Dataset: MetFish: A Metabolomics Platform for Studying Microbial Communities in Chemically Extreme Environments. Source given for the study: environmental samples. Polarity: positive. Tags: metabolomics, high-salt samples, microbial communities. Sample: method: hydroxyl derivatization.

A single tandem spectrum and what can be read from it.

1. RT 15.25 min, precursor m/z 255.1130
255.1133(999) = precursor
241.0958(9)
240.0894(30)
238.0158(20)
237.0236(41)
228.1022(9) = C14H14NO2+ loss of HCN
227.0940(10)
222.1246(16)
211.1218(10)
211.0627(10)
210.1156(36) = C14H14N2+•
196.1000(18) = C13H12N2+•
184.1126(29) = C13H14N+ loss of C2HNO2
159.1171(14) = C12H15+ loss of C3N2O2
137.0964(26)
136.0760(51) = C8H10NO+ loss of C7H5NO
121.1015(9)
57.0707(110) = C4H9+ loss of C11H6N2O2
Annotation: The ion is C15H15N2O2+. Confidence 0.95.
